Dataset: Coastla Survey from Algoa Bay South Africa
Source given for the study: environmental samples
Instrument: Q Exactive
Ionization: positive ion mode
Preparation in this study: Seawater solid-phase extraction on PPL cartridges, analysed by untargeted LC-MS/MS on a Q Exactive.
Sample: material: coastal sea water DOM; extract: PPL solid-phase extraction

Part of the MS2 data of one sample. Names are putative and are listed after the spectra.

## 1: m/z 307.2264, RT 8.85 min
[289.2159]=100 (C19H29O2+ (loss of H2O)),[307.2262]=23 (C19H31O3+ (precursor)),[261.2211]=22 (C18H29O+ (loss of CH2O2)),[109.0651]=17 (C7H9O+ (loss of C12H22O2)),[107.0859]=13 (C8H11+),[165.1273]=11 (C11H17O+ (loss of C8H14O2)),[95.0860]=11 (C7H11+),[81.0705]=10 (C6H9+),[105.0702]=10 (C8H9+),[93.0703]=9 (C7H9+)
[119.0858]=9 (C9H11+ (loss of C10H20O3)),[163.1118]=9 (C11H15O+ (loss of C8H16O2)),[135.0805]=8,[133.1011]=7 (C10H13+ (loss of C9H18O3)),[121.1013]=7 (C9H13+ (loss of C10H18O3)),[121.0648]=7 (C8H9O+ (loss of C11H22O2)),[147.1167]=7 (C11H15+ (loss of C8H16O3)),[109.1017]=6 (C8H13+ (loss of C11H18O3)),[161.1323]=5 (C12H17+ (loss of C7H14O3)),[177.1277]=5 (C12H17O+ (loss of C7H14O2))
[251.1636]=5,[145.1014]=5 (C11H13+ (loss of C8H18O3)),[243.2111]=5 (C18H27+ (loss of CH2O2 + H2O)),[79.0548]=5 (C6H7+),[135.1166]=5 (C10H15+ (loss of C9H16O3)),[187.1478]=5 (C14H19+ (loss of C5H12O3)),[149.1324]=5 (C11H17+ (loss of C8H14O3)),[131.0857]=4 (C10H11+ (loss of C9H20O3)),[173.1325]=4 (C13H17+ (loss of C6H14O3)),[159.1171]=4 (C12H15+ (loss of C7H16O3))
[289.1808]=4,[91.0549]=4 (C7H7+)
## 2: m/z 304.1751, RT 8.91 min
[83.0497]=100 (C5H7O+),[101.0601]=43 (C5H9O2+),[169.0859]=17 (C9H13O3+ (loss of C5H13NO3)),[187.0965]=10 (C9H15O4+ (loss of C5H11NO2)),[287.1486]=6 (C14H23O6+ (loss of NH3)),[87.0445]=5 (C4H7O2+),[183.1016]=4 (C10H15O3+ (loss of C4H11NO3))
## 3: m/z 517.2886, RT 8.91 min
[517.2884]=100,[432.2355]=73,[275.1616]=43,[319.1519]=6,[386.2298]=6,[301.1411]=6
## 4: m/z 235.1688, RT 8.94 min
[235.1689]=100 (C15H23O2+ (precursor)),[151.1118]=59 (C10H15O+ (loss of C5H8O)),[95.0496]=37 (C6H7O+ (loss of C9H16O)),[105.0338]=37 (C7H5O+ (loss of C8H18O)),[119.0856]=36 (C9H11+ (loss of C6H12O2)),[217.1586]=33 (C15H21O+ (loss of H2O)),[189.1644]=31 (C14H21+ (loss of CH2O2)),[133.1011]=30 (C10H13+ (loss of C5H10O2)),[175.1118]=30 (C12H15O+ (loss of C3H8O)),[81.0705]=27 (C6H9+ (loss of C9H14O2))
[135.0805]=27,[95.0861]=25 (C7H11+ (loss of C8H12O2)),[107.0858]=25 (C8H11+ (loss of C7H12O2)),[93.0704]=24 (C7H9+ (loss of C8H14O2)),[217.1226]=23,[105.0703]=23 (C8H9+ (loss of C7H14O2)),[175.1484]=22 (C13H19+ (loss of C2H4O2)),[147.1168]=22 (C11H15+ (loss of C4H8O2)),[165.0908]=20 (C10H13O2+ (loss of C5H10)),[161.0956]=17 (C11H13O+ (loss of C4H10O))
[121.1012]=17 (C9H13+ (loss of C6H10O2)),[123.0806]=16 (C8H11O+ (loss of C7H12O)),[161.1322]=16 (C12H17+ (loss of C3H6O2)),[109.1016]=14 (C8H13+ (loss of C7H10O2)),[99.0809]=14 (C6H11O+ (loss of C9H12O)),[107.0495]=13 (C7H7O+ (loss of C8H16O)),[137.0964]=13 (C9H13O+ (loss of C6H10O)),[191.1430]=13 (C13H19O+ (loss of C2H4O)),[109.0650]=13 (C7H9O+ (loss of C8H14O)),[159.1167]=13 (C12H15+ (loss of C3H8O2))
[171.1168]=13 (C13H15+ (loss of C2H8O2)),[189.1276]=11 (C13H17O+ (loss of C2H6O)),[135.1167]=11 (C10H15+ (loss of C5H8O2)),[147.0809]=11 (C10H11O+ (loss of C5H12O)),[179.1069]=11 (C11H15O2+ (loss of C4H8)),[83.0496]=11 (C5H7O+ (loss of C10H16O))
## 5: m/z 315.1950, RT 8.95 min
[315.1954]=100 (C20H27O3+ (precursor)),[297.1855]=22 (C20H25O2+ (loss of H2O)),[135.0804]=17,[269.1900]=17,[297.1496]=12,[107.0860]=11 (C8H11+),[95.0861]=11 (C7H11+),[109.1017]=10 (C8H13+),[121.1014]=10 (C9H13+ (loss of C11H14O3)),[213.1278]=10 (C15H17O+ (loss of C5H10O2))
[119.0860]=10 (C9H11+ (loss of C11H16O3)),[145.1015]=10 (C11H13+ (loss of C9H14O3)),[105.0704]=10 (C8H9+),[171.1171]=8 (C13H15+ (loss of C7H12O3)),[159.1169]=8 (C12H15+ (loss of C8H12O3)),[241.1949]=8,[187.1118]=8 (C13H15O+ (loss of C7H12O2)),[133.1015]=8 (C10H13+ (loss of C10H14O3)),[81.0704]=8 (C6H9+),[185.1325]=8 (C14H17+ (loss of C6H10O3))
[255.1752]=7,[269.1545]=7 (C18H21O2+ (loss of C2H6O)),[157.1010]=7 (C12H13+ (loss of C8H14O3)),[209.1328]=7 (C16H17+ (loss of C4H10O3)),[147.1170]=7 (C11H15+ (loss of C9H12O3)),[93.0706]=7 (C7H9+),[173.0963]=6,[175.1122]=6 (C12H15O+ (loss of C8H12O2)),[131.0855]=6 (C10H11+ (loss of C10H16O3)),[199.1122]=6 (C14H15O+ (loss of C6H12O2))
[241.1221]=6 (C16H17O2+ (loss of C4H10O)),[183.1170]=6 (C14H15+ (loss of C6H12O3)),[195.1165]=6 (C15H15+ (loss of C5H12O3)),[189.1278]=6 (C13H17O+ (loss of C7H10O2)),[173.1328]=6 (C13H17+ (loss of C7H10O3)),[201.1289]=6
## 6: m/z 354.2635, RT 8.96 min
[81.0705]=100 (C6H9+),[163.1117]=91 (C11H15O+ (loss of C9H21NO3)),[85.0654]=67 (C5H9O+),[181.1225]=55 (C11H17O2+ (loss of C9H19NO2)),[93.0702]=54 (C7H9+),[151.1114]=50 (C10H15O+),[95.0496]=49 (C6H7O+),[121.1014]=49 (C9H13+),[95.0860]=48 (C7H11+),[107.0859]=48 (C8H11+)
[79.0549]=36 (C6H7+),[145.1007]=34 (C11H13+),[109.1013]=31 (C8H13+),[133.1017]=28 (C10H13+),[135.0805]=28,[295.1434]=26,[119.0858]=23 (C9H11+),[135.1169]=23 (C10H15+),[99.0808]=22 (C6H11O+),[109.0648]=22 (C7H9O+)
[291.1955]=21 (C18H27O3+ (loss of C2H9NO)),[105.0699]=20 (C8H9+),[123.0806]=18 (C8H11O+),[161.1321]=18 (C12H17+ (loss of C8H19NO4)),[121.0649]=17 (C8H9O+),[131.0854]=16 (C10H11+),[303.2318]=16,[173.1321]=14 (C13H17+ (loss of C7H19NO4)),[123.1169]=14 (C9H15+),[273.1855]=13 (C18H25O2+ (loss of C2H11NO2))
[313.1408]=13,[137.0958]=13 (C9H13O+),[83.0494]=13 (C5H7O+),[149.0965]=12 (C10H13O+),[319.1906]=12,[147.1162]=11 (C11H15+)
## 7: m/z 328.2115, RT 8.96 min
[275.1642]=100 (C17H23O3+ (loss of 2 H2O + NH3)),[293.1745]=66 (C17H25O4+ (loss of H2O + NH3)),[229.1585]=64 (C16H21O+ (loss of CH9NO4)),[149.0960]=40 (C10H13O+ (loss of C7H17NO4)),[311.1848]=37,[247.1691]=34 (C16H23O2+ (loss of CH7NO3)),[257.1533]=29 (C17H21O2+ (loss of H9NO3)),[107.0858]=20 (C8H11+),[201.1637]=20,[191.1067]=15
[219.1014]=14,[275.1996]=12,[265.1793]=12,[121.1014]=12 (C9H13+),[215.1426]=11 (C15H19O+ (loss of C2H11NO4)),[189.1120]=11,[233.1166]=11,[187.1476]=9,[125.0964]=9 (C8H13O+),[231.1742]=9
[199.1482]=8,[159.1161]=7,[97.1015]=7,[133.1011]=6 (C10H13+ (loss of C7H17NO5)),[145.1011]=6 (C11H13+ (loss of C6H17NO5)),[161.1327]=5 (C12H17+ (loss of C5H13NO5)),[175.1120]=5 (C12H15O+ (loss of C5H15NO4)),[95.0861]=5 (C7H11+),[233.1535]=5 (C15H21O2+ (loss of C2H9NO3)),[189.1275]=5
[105.0704]=5 (C8H9+),[119.0857]=5 (C9H11+),[165.0910]=5 (C10H13O2+ (loss of C7H17NO3)),[173.0961]=4 (C12H13O+ (loss of C5H17NO4)),[203.1792]=4,[83.0860]=4
## 8: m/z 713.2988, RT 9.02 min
[713.2991]=100 (C32H50NaO16+ (precursor)),[369.1520]=27 (C16H26NaO8+),[541.2257]=15 (C24H38NaO12+ (loss of C8H12O4)),[395.1678]=13 (C18H28NaO8+),[173.0809]=11 (C8H13O4+),[155.0703]=10 (C8H11O3+),[567.2414]=10 (C26H40NaO12+ (loss of C6H10O4)),[341.1206]=8 (C14H22NaO8+),[367.1364]=4 (C16H24NaO8+),[111.0443]=4 (C6H7O2+)
[169.0471]=3 (C6H10NaO4+),[83.0499]=2 (C5H7O+),[129.0550]=2 (C6H9O3+),[195.0627]=1 (C8H12NaO4+),[217.1078]=1 (C10H17O5+)
## 9: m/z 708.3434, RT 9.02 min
[173.0807]=100 (C8H13O4+),[155.0701]=44 (C8H11O3+),[345.1542]=29 (C16H25O8+),[373.1854]=24 (C18H29O8+),[111.0443]=18 (C6H7O2+),[129.0547]=13 (C6H9O3+),[201.1120]=11 (C10H17O4+),[545.2590]=11 (C26H41O12+ (loss of C6H13NO4)),[217.1068]=10 (C10H17O5+),[101.0601]=7 (C5H9O2+)
[147.0651]=6 (C6H11O4+),[83.0497]=5 (C5H7O+)
## 10: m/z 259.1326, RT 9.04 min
[105.0339]=100 (C7H5O+ (loss of C9H14O2)),[109.1015]=27 (C8H13+ (loss of C8H6O3)),[137.0961]=24 (C9H13O+ (loss of C7H6O2)),[259.1327]=16 (C16H19O3+ (precursor)),[95.0497]=6 (C6H7O+ (loss of C10H12O2)),[83.0861]=4 (C6H11+ (loss of C10H8O3)),[227.1833]=4
## 11: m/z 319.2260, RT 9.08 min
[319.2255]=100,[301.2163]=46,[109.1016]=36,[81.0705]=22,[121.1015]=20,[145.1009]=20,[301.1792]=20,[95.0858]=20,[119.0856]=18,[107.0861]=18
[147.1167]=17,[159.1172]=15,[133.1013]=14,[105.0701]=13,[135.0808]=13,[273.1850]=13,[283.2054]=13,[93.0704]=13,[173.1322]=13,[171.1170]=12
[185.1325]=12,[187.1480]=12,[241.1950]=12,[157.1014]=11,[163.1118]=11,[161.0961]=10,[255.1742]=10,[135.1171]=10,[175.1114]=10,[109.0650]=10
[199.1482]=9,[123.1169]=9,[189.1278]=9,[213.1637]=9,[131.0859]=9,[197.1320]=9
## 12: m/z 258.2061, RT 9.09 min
[226.1800]=100 (C13H24NO2+ (loss of CH4O)),[180.1745]=28 (C12H22N+ (loss of C2H6O3)),[163.1480]=25 (C12H19+ (loss of C2H9NO3)),[181.1585]=12 (C12H21O+ (loss of C2H7NO2)),[81.0705]=11 (C6H9+ (loss of C8H19NO3)),[208.1692]=10 (C13H22NO+ (loss of CH6O2)),[107.0859]=9 (C8H11+ (loss of C6H17NO3)),[95.0860]=9 (C7H11+ (loss of C7H17NO3)),[173.1324]=8 (C13H17+ (loss of CH11NO3)),[121.1013]=8 (C9H13+ (loss of C5H15NO3))
[83.0860]=8 (C6H11+ (loss of C8H17NO3)),[97.1017]=6 (C7H13+ (loss of C7H15NO3)),[198.1857]=5 (C12H24NO+ (loss of C2H4O2)),[93.0704]=5 (C7H9+ (loss of C7H19NO3))
## 13: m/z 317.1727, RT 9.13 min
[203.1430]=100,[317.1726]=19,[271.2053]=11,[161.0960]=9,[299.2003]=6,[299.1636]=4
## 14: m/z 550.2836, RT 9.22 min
[173.0808]=100 (C8H13O4+),[187.0964]=58 (C9H15O4+),[387.2014]=37 (C19H31O8+ (loss of C6H13NO4)),[155.0702]=36 (C8H11O3+),[111.0443]=26 (C6H7O2+),[215.1278]=25 (C11H19O4+),[161.0808]=19 (C7H13O4+),[129.0547]=17 (C6H9O3+),[143.0702]=17 (C7H11O3+),[373.1848]=14
[115.0757]=8 (C6H11O2+),[183.1014]=7 (C10H15O3+),[101.0601]=6 (C5H9O2+),[83.0496]=6 (C5H7O+),[201.1108]=6,[147.0657]=4 (C6H11O4+)
## 15: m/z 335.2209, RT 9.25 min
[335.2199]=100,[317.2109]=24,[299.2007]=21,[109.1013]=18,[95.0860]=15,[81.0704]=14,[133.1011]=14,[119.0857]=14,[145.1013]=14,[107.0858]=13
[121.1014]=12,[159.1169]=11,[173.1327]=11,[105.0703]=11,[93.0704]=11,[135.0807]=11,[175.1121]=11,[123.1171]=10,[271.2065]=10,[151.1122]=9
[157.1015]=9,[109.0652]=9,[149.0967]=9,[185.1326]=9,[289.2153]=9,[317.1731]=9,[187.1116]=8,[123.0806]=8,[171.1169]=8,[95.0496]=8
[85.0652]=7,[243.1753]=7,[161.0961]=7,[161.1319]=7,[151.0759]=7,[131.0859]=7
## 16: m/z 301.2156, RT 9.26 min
[301.2157]=100 (C20H29O2+ (precursor)),[189.1273]=73 (C13H17O+ (loss of C7H12O)),[95.0860]=41 (C7H11+),[119.0857]=37 (C9H11+ (loss of C11H18O2)),[81.0704]=37 (C6H9+),[283.2054]=34 (C20H27O+ (loss of H2O)),[283.1688]=32,[109.1016]=32 (C8H13+ (loss of C12H16O2)),[107.0859]=30 (C8H11+ (loss of C12H18O2)),[121.1014]=30 (C9H13+ (loss of C11H16O2))
[111.0809]=30 (C7H11O+ (loss of C13H18O)),[105.0702]=29 (C8H9+ (loss of C12H20O2)),[93.0702]=28 (C7H9+),[215.1429]=28 (C15H19O+ (loss of C5H10O)),[147.0803]=27 (C10H11O+ (loss of C10H18O)),[133.1012]=27 (C10H13+ (loss of C10H16O2)),[159.1172]=25 (C12H15+ (loss of C8H14O2)),[147.1165]=24 (C11H15+ (loss of C9H14O2)),[199.1474]=24,[145.1011]=24 (C11H13+ (loss of C9H16O2))
[173.0964]=22 (C12H13O+ (loss of C8H16O)),[255.1741]=22 (C18H23O+ (loss of C2H6O)),[201.1276]=22 (C14H17O+ (loss of C6H12O)),[171.1168]=21 (C13H15+ (loss of C7H14O2)),[157.1012]=20 (C12H13+ (loss of C8H16O2)),[161.0963]=20 (C11H13O+ (loss of C9H16O)),[227.1428]=20 (C16H19O+ (loss of C4H10O)),[185.1324]=20 (C14H17+ (loss of C6H12O2)),[175.1119]=20 (C12H15O+ (loss of C8H14O)),[187.1113]=20 (C13H15O+ (loss of C7H14O))
[255.2107]=19 (C19H27+ (loss of CH2O2)),[131.0854]=18 (C10H11+ (loss of C10H18O2)),[173.1326]=18 (C13H17+ (loss of C7H12O2)),[85.0651]=18 (C5H9O+),[213.1272]=18 (C15H17O+ (loss of C5H12O)),[135.0806]=18
## 17: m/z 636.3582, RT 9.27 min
[201.1120]=100 (C10H17O4+),[129.0547]=55 (C6H9O3+),[111.0443]=45 (C6H7O2+),[147.0651]=35 (C6H11O4+),[183.1014]=25 (C10H15O3+),[401.2171]=24 (C20H33O8+),[101.0601]=19 (C5H9O2+),[329.1590]=12,[255.1586]=6 (C14H23O4+),[83.0497]=6 (C5H7O+)
[529.2643]=5
## 18: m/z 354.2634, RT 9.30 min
[81.0704]=100 (C6H9+),[85.0653]=56 (C5H9O+),[163.1116]=52 (C11H15O+ (loss of C9H21NO3)),[95.0496]=46 (C6H7O+),[181.1223]=41 (C11H17O2+ (loss of C9H19NO2)),[93.0703]=38 (C7H9+),[107.0858]=38 (C8H11+),[95.0860]=37 (C7H11+),[121.1014]=34 (C9H13+),[145.1009]=32 (C11H13+)
[151.1117]=31 (C10H15O+),[273.2216]=29 (C19H29O+ (loss of CH7NO3)),[119.0858]=28 (C9H11+),[79.0548]=27 (C6H7+),[135.0806]=27,[105.0702]=23 (C8H9+),[99.0810]=23 (C6H11O+),[133.1012]=21 (C10H13+),[109.1015]=21 (C8H13+),[123.0806]=19 (C8H11O+)
[161.1329]=17 (C12H17+ (loss of C8H19NO4)),[135.1170]=15 (C10H15+),[109.0651]=14 (C7H9O+),[147.1168]=14 (C11H15+),[159.1171]=13 (C12H15+ (loss of C8H21NO4)),[97.0653]=13 (C6H9O+),[187.1485]=12 (C14H19+ (loss of C6H17NO4)),[131.0858]=12 (C10H11+),[173.1328]=12 (C13H17+ (loss of C7H19NO4)),[121.0652]=11 (C8H9O+)
[91.0548]=10 (C7H7+),[149.0961]=10 (C10H13O+),[143.0857]=10 (C11H11+),[123.1171]=8 (C9H15+),[301.2139]=7,[319.1904]=7

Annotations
1 (307.2264): Ion formula C19H31O3+; adduct and structure open.
2 (304.1751): Ion formula C14H26NO6+; adduct and structure open.
3 (517.2886): Unassigned.
4 (235.1688): Ion formula C15H23O2+; adduct and structure open.
5 (315.1950): Level 3: related to the [M+H-2H2O]+ ion of 7-hydroxy-10-(hydroxymethyl)-4,8,11,15-tetramethylbicyclo[11.2.0]pentadeca-4,8,14-trien-6-one, CC1=CC(=O)C(O)C(C)=CC(CO)C(C)CC2C=C(C)C2CC1, with +O2 (+31.9898 Da). That gives C20H27O3+. The link is tentative.
6 (354.2635): Ion formula C20H36NO4+; adduct and structure open.
7 (328.2115): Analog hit: Isolactarorufin | CC1(C)CC2C(C1)C(C)(O)C13CC1(COC3=O)C2O | [M+NH4]+ | delta +44.0262 | +C2H4O. That gives C17H26O5 ([M+NH4]+). Treat the relationship as a lead only.
8 (713.2988): C32H50NaO16+; most likely C32H50O16 as [M+Na]+. No structure assigned. Another ion of the same compound would help confirm this.
9 (708.3434): C32H54NO16+; most likely C32H50O16 as [M+NH4]+. No structure assigned.
10 (259.1326): Ion formula C16H19O3+; adduct and structure open.
11 (319.2260): Not annotated.
12 (258.2061): Ion formula C14H28NO3+; adduct and structure open.
13 (317.1727): No confident match or formula.
14 (550.2836): C25H44NO12+; most likely C25H40O12 as [M+NH4]+. No structure assigned.
15 (335.2209): Unknown.
16 (301.2156): Ion formula C20H29O2+; adduct and structure open.
17 (636.3582): C30H54NO13+; most likely C30H50O13 as [M+NH4]+. No structure assigned.
Structure candidates for C30H50O13 [M+NH4]+, most likely first: O=C(O)CCCCC(=O)OCCCCOC(=O)CCCCC(=O)OCCCCOC(=O)CCCCC(=O)OCCCCO (in silico), p=19% | none of these, p=81%
18 (354.2634): Ion formula C20H36NO4+; adduct and structure open.
